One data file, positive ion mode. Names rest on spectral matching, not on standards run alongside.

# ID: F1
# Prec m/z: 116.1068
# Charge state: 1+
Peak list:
55.0545 8.25 <C4H7+>
57.0337 4.70 <C3H5O+>
57.0701 31.18 <C4H9+>
69.0335 6.32
69.0699 33.84 <C5H9+>
70.0651 15.84 <C4H8N+>
70.0732 6.69
71.0492 7.10 <C4H7O+>
73.0283 6.98
73.0647 5.91 <C4H9O+>
74.0601 2.89 <C3H8NO+>
74.9375 4.24
75.0440 6.76
87.0441 4.30
88.0756 3.69 <C4H10NO+>
89.0596 18.15
93.0366 10.03
97.0647 7.08
98.0599 4.75
98.0963 4.77 <C6H12N+>
99.0439 4.00
116.1068 100.00 <C6H14NO+ (precursor)>
Composition C6H14NO+; not identified further. Estimated probability 1.00. Observed at 0.2 min.

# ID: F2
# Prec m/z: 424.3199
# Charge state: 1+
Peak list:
57.0702 6.89 <C4H9+>
67.0543 5.85 <C5H7+>
69.0699 18.24 <C5H9+>
81.0698 42.99 <C6H9+>
83.0854 7.67 <C6H11+>
86.0964 15.08 <C5H12N+>
95.0854 10.02 <C7H11+>
107.0855 9.96 <C8H11+>
109.1009 9.39 <C8H13+>
119.0855 7.05 <C9H11+>
121.1009 8.59
123.1167 6.92 <C9H15+>
133.1008 6.33 <C10H13+>
177.1635 5.82 <C13H21+>
187.1479 12.48 <C14H19+>
220.1693 100.00 <C14H22NO+>
221.1729 7.49
234.1848 6.04 <C15H24NO+>
314.2120 6.46 <C20H28NO2+>
406.3101 33.30 <C28H40NO+>
407.3110 5.92
424.3205 67.38 <C28H42NO2+ (precursor)>
Composition C28H42NO2+; not identified further. Estimated probability 0.93. Observed at 0.2 min.

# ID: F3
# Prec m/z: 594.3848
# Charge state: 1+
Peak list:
58.0653 26.05 <C3H8N+>
86.0599 13.92 <C4H8NO+>
86.0962 6.18 <C5H12N+>
100.1121 7.43
114.0548 46.66 <C5H8NO2+>
143.0807 4.44
157.0968 36.30 <C7H13N2O2+>
166.1222 5.43
175.1075 7.42 <C7H15N2O3+>
194.1174 100.00 <C11H16NO2+>
195.1211 3.77
212.1279 7.60 <C11H18NO3+>
257.1497 4.09
271.1633 5.80
340.2220 13.21 <C17H30N3O4+>
368.2535 7.92 <C19H34N3O4+>
439.2903 16.59
453.3061 41.16 <C23H41N4O5+>
467.2851 4.55
481.3011 29.69 <C24H41N4O6+>
482.3005 5.32 <C28H40N3O4+>
594.3810 27.98 <C30H52N5O7+ (precursor)>
Level 3: C30H51N5O7 | [M+H]+ | Destruxin B or isomer | CCC(C)C1NC(=O)C2CCCN2C(=O)C(CC(C)C)OC(=O)CCNC(=O)C(C)N(C)C(=O)C(C(C)C)N(C)C1=O. (Organic acids and derivatives / Peptidomimetics). Observed at 0.2 min.

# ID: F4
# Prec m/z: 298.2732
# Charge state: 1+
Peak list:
55.0545 17.40 <C4H7+>
57.0701 100.00 <C4H9+>
67.0543 24.19 <C5H7+>
69.0699 39.82 <C5H9+>
71.0855 84.13 <C5H11+>
81.0698 52.10 <C6H9+>
83.0854 38.96 <C6H11+>
85.1011 50.63 <C6H13+>
89.0596 20.41
93.0698 12.37 <C7H9+>
95.0854 56.45 <C7H11+>
97.1011 30.93 <C7H13+>
99.0804 11.23 <C6H11O+>
103.0752 18.93 <C5H11O2+>
107.0854 13.77 <C8H11+>
109.1011 35.96 <C8H13+>
111.1167 11.15 <C8H15+>
121.1010 16.32
123.1167 18.26 <C9H15+>
135.1168 16.13 <C10H15+>
257.2472 65.97 <C16H33O2+>
279.2311 11.70
Composition C18H36NO2+; not identified further. Estimated probability 1.00. Observed at 0.2 min.

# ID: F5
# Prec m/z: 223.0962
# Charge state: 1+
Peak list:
67.0543 13.50 <C5H7+>
69.0699 15.95 <C5H9+>
81.0698 20.01 <C6H9+>
93.0698 13.77 <C7H9+>
95.0491 12.96 <C6H7O+>
95.0855 24.62 <C7H11+>
107.0853 13.01 <C8H11+>
109.1011 13.49 <C8H13+>
111.0440 17.11 <C6H7O2+>
121.1010 14.43
135.0439 11.61 <C8H7O2+>
135.1166 10.73 <C10H15+>
149.0232 100.00 <C8H5O3+>
149.0595 28.47 <C9H9O2+>
163.0751 10.96 <C10H11O2+>
177.0544 12.05 <C10H9O3+>
177.0912 13.29 <C11H13O2+>
181.0857 36.16 <C10H13O3+>
187.0751 10.19 <C12H11O2+>
205.0856 42.85 <C12H13O3+>
205.1211 9.99
223.0949 39.06 <C12H15O4+ (precursor)>
Composition C12H15O4+; not identified further. Estimated probability 1.00. Observed at 0.2 min.

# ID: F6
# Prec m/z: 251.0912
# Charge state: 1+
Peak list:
67.0543 53.86 <C5H7+>
69.0699 40.94 <C5H9+>
81.0699 78.32 <C6H9+>
83.0854 49.71 <C6H11+>
93.0699 33.03 <C7H9+>
95.0490 45.56 <C6H7O+>
95.0854 71.29 <C7H11+>
97.1012 28.00
107.0854 38.38 <C8H11+>
109.1010 42.02
121.1012 70.65
135.1167 50.05 <C10H15+>
149.1322 26.17
173.0594 28.71 <C11H9O2+>
177.0909 49.93 <C11H13O2+>
191.0701 93.85 <C11H11O3+>
201.0549 25.88 <C12H9O3+>
205.0856 79.30 <C12H13O3+>
233.0802 100.00 <C13H13O4+>
233.1534 25.22
233.2262 30.08
251.0901 68.12 <C13H15O5+ (precursor)>
Composition C13H15O5+; not identified further. Estimated probability 0.98. Observed at 0.2 min.

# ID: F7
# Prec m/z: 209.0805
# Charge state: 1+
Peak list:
67.0543 18.96 <C5H7+>
69.0699 19.90 <C5H9+>
81.0698 29.79 <C6H9+>
93.0698 24.54 <C7H9+>
95.0854 25.34 <C7H11+>
107.0854 23.61 <C8H11+>
109.1011 18.23 <C8H13+>
121.0646 21.86 <C8H9O+>
121.1010 22.16
131.0855 16.65 <C10H11+>
135.1167 22.40
145.1010 17.97
149.0231 99.76 <C8H5O3+>
149.0595 28.12 <C9H9O2+>
151.0388 100.00 <C8H7O3+>
163.0751 27.83 <C10H11O2+>
163.1115 33.18
167.0701 71.83 <C9H11O3+>
181.0485 16.77 <C9H9O4+>
191.0700 75.83 <C11H11O3+>
191.1060 22.51
209.0797 55.81 <C11H13O4+ (precursor)>
Precursor ion composition C11H13O4+; no structure assigned. Observed at 0.2 min.

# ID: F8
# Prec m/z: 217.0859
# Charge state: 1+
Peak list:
62.0602 9.68
73.0283 8.94 <C3H5O2+>
95.0854 6.07
105.0699 6.33 <C8H9+>
109.1010 6.01
119.0854 8.42 <C9H11+>
129.0696 4.99 <C10H9+>
133.1010 6.45 <C10H13+>
147.1162 5.13
159.1169 6.60
161.0598 5.21 <C10H9O2+>
161.0956 11.69 <C11H13O+>
161.1321 5.53
174.0673 7.00 <C11H10O2+•>
174.1021 9.27
175.0748 17.85 <C11H11O2+>
185.0595 10.91 <C12H9O2+>
189.0539 6.26 <C11H9O3+>
189.0905 19.95 <C12H13O2+>
199.0134 5.83
199.1487 4.95
217.0855 100.00 <C13H13O3+ (precursor)>
Composition C13H13O3+; not identified further. Estimated probability 1.00. Observed at 0.2 min.

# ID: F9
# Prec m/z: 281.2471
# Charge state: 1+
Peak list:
55.0545 35.06 <C4H7+>
57.0701 38.26 <C4H9+>
67.0543 27.22 <C5H7+>
69.0699 100.00 <C5H9+>
81.0698 60.16 <C6H9+>
83.0854 89.06 <C6H11+>
95.0854 58.84 <C7H11+>
97.1011 96.19 <C7H13+>
107.0854 20.51 <C8H11+>
109.1011 42.63 <C8H13+>
111.1167 43.65 <C8H15+>
119.0854 25.02 <C9H11+>
121.1011 27.91
123.1167 22.84 <C9H15+>
133.1010 38.65 <C10H13+>
135.1167 21.13 <C10H15+>
147.1167 29.81 <C11H15+>
149.1323 20.98 <C11H17+>
161.1322 26.98
175.1479 22.56
245.2260 64.60 <C18H29+>
263.2366 45.09 <C18H31O+>
Composition C18H33O2+; not identified further. Likely class: Fatty Acyls. Estimated probability 1.00. Observed at 0.2 min.

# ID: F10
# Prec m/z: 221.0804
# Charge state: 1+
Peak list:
58.0653 14.03
67.0543 13.81 <C5H7+>
81.0697 21.88 <C6H9+>
90.9765 43.80
95.0854 32.79
109.1011 17.96
111.0439 11.15 <C6H7O2+>
119.0489 11.91 <C8H7O+>
123.1166 11.00
147.0801 16.60 <C10H11O+>
153.9800 9.20
161.0595 12.39 <C10H9O2+>
161.0957 10.06
175.0750 55.37 <C11H11O2+>
175.1116 8.95
178.1229 17.22
193.0498 13.87 <C10H9O4+>
193.0856 20.24 <C11H13O3+>
198.9776 12.23
203.0703 29.88 <C12H11O3+>
203.1075 9.47
221.0802 100.00 <C12H13O4+ (precursor)>
Composition C12H13O4+; not identified further. Estimated probability 0.93. Observed at 0.2 min.

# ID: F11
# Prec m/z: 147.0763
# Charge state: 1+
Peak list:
56.0496 1.58 <C3H6N+>
69.0335 1.12
84.0443 100.00 <C4H6NO+>
84.0806 61.96
85.0283 1.70 <C4H5O2+>
85.0476 3.03
85.0839 2.60
87.0439 1.44
101.0708 6.02 <C4H9N2O+>
102.0548 13.32 <C4H8NO2+>
130.0497 81.59 <C5H8NO3+>
130.0860 28.08
131.0532 3.52
131.0895 1.43
147.0759 5.48 <C5H11N2O3+ (precursor)>
Putatively Glutamine (C5H10N2O3, [M+H]+): N=C(O)CCC(N)C(=O)O. (Organic acids and derivatives > Carboxylic acids and derivatives). Observed at 0.2 min.

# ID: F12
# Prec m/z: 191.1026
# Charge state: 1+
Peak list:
62.0602 100.00 <C2H8NO+>
73.0284 4.88 <C3H5O2+>
74.0963 14.44 <C4H12N+>
76.0392 3.09
84.0443 36.98 <C4H6NO+>
85.0283 3.79
99.0439 3.98
105.9628 28.80
110.0121 3.63
119.0175 5.71
127.0864 4.10 <C6H11N2O+>
128.0190 11.72
128.0704 38.11 <C6H10NO2+>
130.0497 22.14 <C5H8NO3+>
146.0289 3.79
149.0119 4.14
149.9524 7.49
167.9631 7.94
173.0919 13.85 <C7H13N2O3+>
174.0547 5.26
174.0758 56.29 <C7H12NO4+>
191.1022 16.42 <C7H15N2O4+ (precursor)>
Composition C7H15N2O4+; not identified further. Likely class: Carboxylic acids and derivatives. Estimated probability 1.00. Observed at 0.3 min.

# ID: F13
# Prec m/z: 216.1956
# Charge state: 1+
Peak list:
57.0701 1.26
72.0807 0.76
74.0601 0.56
76.0756 22.74 <C3H10NO+>
84.0807 1.10
85.0646 2.42 <C5H9O+>
99.0439 0.58
100.0756 2.05 <C5H10NO+>
102.0910 0.72
116.0706 1.19
116.1068 39.62 <C6H14NO+>
117.1102 1.19
123.1166 1.72 <C9H15+>
139.0725 5.18
140.0773 1.53
151.0725 5.42
152.0777 1.90
159.0651 0.63
160.1327 1.38
183.0987 0.71
184.1021 0.62
216.1955 100.00 <C12H26NO2+ (precursor)>
C12H26NO2+; most likely C12H25NO2 as [M+H]+. No structure assigned. Estimated probability 0.97. Observed at 0.3 min.
Chance of each structure for C12H25NO2 [M+H]+: 1-(2-hydroxypropyl)-2,2,6,6-tetramethylpiperidin-4-ol, CC(O)CN1C(C)(C)CC(O)CC1(C)C 30% | 1-(3-hydroxypropyl)-2,2,6,6-tetramethylpiperidin-4-ol, CC1(C)CC(O)CC(C)(C)N1CCCO (in silico) 8% | 1-(2-methoxyethyl)-2,2,6,6-tetramethylpiperidin-4-ol, COCCN1C(C)(C)CC(O)CC1(C)C 4% | other 58%

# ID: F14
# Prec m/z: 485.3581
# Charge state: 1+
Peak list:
81.0698 1.06
84.0807 5.71 <C5H10N+>
102.0913 59.23 <C5H12NO+>
103.0946 1.54
123.1166 4.90 <C9H15+>
128.1069 4.89 <C7H14NO+>
136.0615 1.55
184.1694 59.62 <C11H22NO+>
185.1728 3.60
202.1072 3.13 <C9H16NO4+>
241.0322 1.12
273.0715 1.82
285.1807 1.46
302.1956 8.70 <C15H28NO5+>
303.0322 31.67
304.0342 4.59
305.0292 2.81
345.2381 1.83
365.1055 1.56
385.2690 7.04 <C20H37N2O5+>
388.0508 1.83
485.3578 100.00 <C26H49N2O6+ (precursor)>
C26H49N2O6+; most likely C26H48N2O6 as [M+H]+. No structure assigned. Estimated probability 0.99. Observed at 0.3 min.
Chance of each structure for C26H48N2O6 [M+H]+: CC1(C)CC(OC(=O)CCC(=O)OC2CC(C)(C)N(CCO)C(C)(C)C2)CC(C)(C)N1CCO 31% | CC1(C)CC(O)CC(C)(C)N1CCOC(=O)CCC(=O)OCCN1C(C)(C)CC(O)CC1(C)C (in silico) 5% | CCON1C(C)(C)CC(OC(=O)CCC(=O)OC2CC(C)(C)N(OCC)C(C)(C)C2)CC1(C)C 4% | CC(O)N1C(C)(C)CC(OC(=O)CCC(=O)OC2CC(C)(C)N(C(C)O)C(C)(C)C2)CC1(C)C 3% | other 57%

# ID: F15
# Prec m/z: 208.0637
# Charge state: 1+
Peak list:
56.0498 6.00 <C3H6N+>
69.0335 7.37 <C4H5O+>
74.0235 5.03 <C2H4NO2+>
83.0490 5.50 <C5H7O+>
84.9596 11.60
85.0283 4.35 <C4H5O2+>
98.0600 28.71 <C5H8NO+>
101.0596 4.77 <C5H9O2+>
108.0443 5.21 <C6H6NO+>
120.0806 9.45
124.0733 7.48
129.0544 5.78 <C6H9O3+>
135.0439 6.77
143.9965 5.58
144.0654 100.00 <C6H10NO3+>
149.0235 5.26
149.0595 4.42
151.0388 19.87
166.0527 8.86 <C5H12NO3S+>
167.0701 13.37
191.0699 6.17
208.0634 5.62 <C7H14NO4S+ (precursor)>
C7H14NO4S+; most likely C7H13NO4S as [M+H]+. No structure assigned. Estimated probability 0.97. Observed at 0.3 min.
Chance of each structure for C7H13NO4S [M+H]+: N-Acetylmethionine sulfoxide, CC(=O)NC(CCS(C)=O)C(=O)O 46% | other 54%

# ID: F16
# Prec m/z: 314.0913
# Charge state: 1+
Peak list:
86.0599 3.47
97.0283 46.58 <C5H5O2+>
98.0315 1.12
118.0860 3.21
136.0617 100.00 <C5H6N5+ protonated adenine>
137.0661 2.32
143.0160 3.50 <C6H7O2S+>
161.0262 2.20
164.0565 4.66 <C6H6N5O+>
178.0720 2.40 <C7H8N5O+>
179.0370 2.62
248.0774 1.28
250.0940 1.00
296.0804 4.84
314.0912 13.17 <C11H16N5O4S+ (precursor)>
Putatively 5'-Deoxy-5'-(methylsulfinyl)adenosine (C11H15N5O4S, [M+H]+): CS(=O)CC1OC(n2cnc3c(N)ncnc32)C(O)C1O. (5'-deoxyribonucleosides). Observed at 0.4 min.

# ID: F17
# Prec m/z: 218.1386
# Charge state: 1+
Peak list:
72.0807 47.05 <C4H10N+>
74.0599 28.55 <C3H8NO+>
76.0756 26.07 <C3H10NO+>
85.0283 15.67 <C4H5O2+>
86.0963 48.65 <C5H12N+>
87.0439 25.98 <C4H7O2+>
90.0548 24.98 <C3H8NO2+>
94.0651 16.44 <C6H8N+>
95.0490 22.44 <C6H7O+>
112.0754 15.25 <C6H10NO+>
116.0705 19.37 <C5H10NO2+>
116.1068 35.01 <C6H14NO+>
117.1103 30.77
149.0120 17.09
150.0912 16.76 <C9H12NO+>
168.1015 16.47 <C9H14NO2+>
172.9521 23.85
176.9717 16.25
182.1172 25.50 <C10H16NO2+>
186.1123 58.38 <C9H16NO3+>
200.1279 100.00 <C10H18NO3+>
218.1380 24.59 <C10H20NO4+ (precursor)>
Composition C10H20NO4+; not identified further. Estimated probability 0.98. Observed at 0.4 min.

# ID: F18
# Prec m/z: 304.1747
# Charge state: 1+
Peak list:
69.0335 4.21 <C4H5O+>
86.0600 3.90
86.0963 7.02 <C5H12N+>
95.0491 2.88
99.0439 3.43
113.0595 100.00 <C6H9O2+>
114.0629 3.39
121.0284 2.45
136.0392 2.76
142.0864 2.78
165.0657 6.34
170.0808 2.65
177.0535 2.44
188.0918 4.31 <C8H14NO4+>
191.0662 4.67
239.0888 4.93
240.0922 4.58
245.0928 2.69
272.1490 9.23 <C13H22NO5+>
274.9984 11.03
286.1640 11.47 <C14H24NO5+>
304.1746 6.29 <C14H26NO6+ (precursor)>
Composition C14H26NO6+; not identified further. Likely class: Carboxylic acids and derivatives. Estimated probability 0.98. Observed at 0.4 min.
Chance of each structure for C14H22O6 [M+NH4]+: C=C(C)C(=O)OCCOCCOCCOC(=O)C(=C)C 30% | other 70%

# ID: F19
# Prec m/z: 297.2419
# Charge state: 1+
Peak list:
57.0701 25.33 <C4H9+>
67.0543 53.51 <C5H7+>
69.0699 50.78 <C5H9+>
71.0856 65.96 <C5H11+>
79.0542 25.99 <C6H7+>
81.0698 90.25 <C6H9+>
83.0854 39.47 <C6H11+>
85.0808 32.05
93.0698 30.71 <C7H9+>
95.0855 89.32 <C7H11+>
97.1011 38.20 <C7H13+>
99.0804 64.22 <C6H11O+>
107.0853 29.72 <C8H11+>
109.1011 51.89 <C8H13+>
121.1012 34.16
123.1166 33.57 <C9H15+>
135.1168 37.64 <C10H15+>
136.0617 58.14
136.0755 25.54
147.1168 27.19 <C11H15+>
261.2220 33.01
279.2314 100.00 <C18H31O2+>
Composition C18H33O3+; not identified further. Estimated probability 1.00. Observed at 0.4 min.

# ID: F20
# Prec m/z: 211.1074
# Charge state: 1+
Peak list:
57.0701 34.89 <C4H9+>
70.0651 5.49 <C4H8N+>
81.0335 3.66
81.0697 2.29
85.0647 5.29 <C5H9O+>
95.0490 2.94
105.0698 2.63
109.0284 2.29
112.0392 2.70
128.0341 4.17 <C5H6NO3+>
134.0598 8.90 <C8H8NO+>
137.0596 4.16 <C8H9O2+>
140.0705 9.97 <C7H10NO2+>
151.0867 3.43
152.0704 100.00 <C8H10NO2+>
153.0741 4.08
169.0971 2.99
170.0809 6.90 <C8H12NO3+>
193.0978 2.66
193.1223 3.05
194.0783 3.00
211.1082 71.58 <C10H15N2O3+ (precursor)>
Composition C10H15N2O3+; not identified further. Estimated probability 1.00. Observed at 0.4 min.
Chance of each structure for C10H14N2O3 [M+H]+: CC(=O)NCc1c(CO)cnc(C)c1O 14% | CC(=O)NCc1c(O)c(=O)cc(C)n1C 5% | other 81%

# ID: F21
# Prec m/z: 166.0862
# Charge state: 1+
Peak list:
68.0495 1.04
79.0542 1.42
81.0698 1.01
84.9596 16.98
91.0541 1.06
93.0698 2.08
102.9702 4.76
103.0541 2.38
107.0490 2.31
107.0855 1.10
120.0806 100.00 <C8H10N+>
120.9806 2.46
121.0649 1.77
121.0840 5.58
121.1009 1.30
125.0596 1.20
131.0490 3.52
138.0547 2.20
143.0019 1.33
143.9962 1.59
149.0597 2.59
166.0861 6.85 <C9H12NO2+ (precursor)>
Composition C9H12NO2+; not identified further. Estimated probability 1.00. Observed at 0.4 min.

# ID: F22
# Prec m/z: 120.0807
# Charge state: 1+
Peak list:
57.0337 0.57
65.0055 0.66
65.0386 37.08 <C5H5+>
79.0542 1.93 <C6H7+>
91.0541 6.62 <C7H7+>
92.0493 14.11 <C6H6N+>
93.0334 16.30
93.0698 10.23 <C7H9+>
95.0492 0.96
103.0541 17.41 <C8H7+>
104.0573 1.01
110.0598 0.50
118.0648 0.66
120.0806 100.00 <C8H10N+ (precursor)>
Composition C8H10N+; not identified further. Estimated probability 1.00. Observed at 0.5 min.

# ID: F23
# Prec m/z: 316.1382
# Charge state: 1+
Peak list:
85.0647 6.87 <C5H9O+>
86.0599 33.12 <C4H8NO+>
87.0439 13.35 <C4H7O2+>
95.0491 5.31 <C6H7O+>
98.0600 5.96 <C5H8NO+>
99.0439 11.04 <C5H7O2+>
102.0913 16.50 <C5H12NO+>
104.0704 6.40 <C4H10NO2+>
115.0388 5.74 <C5H7O3+>
118.0861 21.10 <C5H12NO2+>
121.0283 5.18 <C7H5O2+>
123.1167 8.55 <C9H15+>
149.0595 8.67 <C9H9O2+>
159.0649 19.45 <C7H11O4+>
176.0914 27.60 <C7H14NO4+>
182.0806 7.32 <C9H12NO3+>
184.0967 7.63 <C9H14NO3+>
200.0914 8.46 <C9H14NO4+>
202.1073 6.68 <C9H16NO4+>
216.1227 100.00 <C10H18NO4+>
256.1175 15.40 <C12H18NO5+>
316.1384 40.86 <C14H22NO7+ (precursor)>
Tentative composition C14H22NO7+. Estimated probability 0.86. Observed at 0.5 min.

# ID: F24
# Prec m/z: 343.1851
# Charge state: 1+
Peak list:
81.0334 24.90 <C5H5O+>
84.0443 15.56 <C4H6NO+>
84.0807 100.00 <C5H10N+>
99.0439 20.56 <C5H7O2+>
100.0755 22.06 <C5H10NO+>
128.0704 15.05 <C6H10NO2+>
130.0497 72.22 <C5H8NO3+>
130.0861 71.44 <C6H12NO2+>
142.0497 24.34 <C6H8NO3+>
147.0762 16.86 <C5H11N2O3+>
147.1125 13.57 <C6H15N2O2+>
156.0652 26.46 <C7H10NO3+>
166.0860 30.00 <C9H12NO2+>
166.1223 18.98 <C10H16NO+>
168.1017 20.43 <C9H14NO2+>
212.0914 38.96 <C10H14NO4+>
212.1270 14.84 <C11H18NO3+>
214.1070 91.55 <C10H16NO4+>
215.1104 15.11
229.1188 14.87 <C10H17N2O4+>
229.1541 40.72 <C11H21N2O3+>
343.1858 77.29 <C16H27N2O6+ (precursor)>
C16H27N2O6+; most likely C16H26N2O6 as [M+H]+. No structure assigned. Estimated probability 0.93. Observed at 0.5 min.

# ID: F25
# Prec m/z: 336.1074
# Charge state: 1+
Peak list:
55.0181 4.02 <C3H3O+>
57.0337 16.31 <C3H5O+>
59.0493 10.60 <C3H7O+>
67.0542 3.01 <C5H7+>
71.0491 28.83 <C4H7O+>
73.0284 5.94 <C3H5O2+>
81.0334 4.28 <C5H5O+>
83.0491 3.88 <C5H7O+>
95.0490 7.95 <C6H7O+>
97.0283 8.61 <C5H5O2+>
99.0439 45.51 <C5H7O2+>
109.0284 3.03 <C6H5O2+>
111.0441 4.99 <C6H7O2+>
117.0544 33.84 <C5H9O3+>
121.0282 11.05 <C7H5O2+>
123.0549 15.98
124.0391 50.00 <C6H6NO2+>
139.0388 10.49 <C7H7O3+>
238.0705 8.87 <C11H12NO5+>
257.0804 3.28 <C15H13O4+>
294.0619 3.34
336.1065 100.00 <C16H18NO7+ (precursor)>
Composition C16H18NO7+; not identified further. Estimated probability 0.93. Observed at 0.5 min.

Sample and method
Sample origin: Alternaria
Acquired on: Q Exactive
This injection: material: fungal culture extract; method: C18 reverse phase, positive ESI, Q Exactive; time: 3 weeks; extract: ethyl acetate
Study: Chemical and Genetic Fungal Diversity
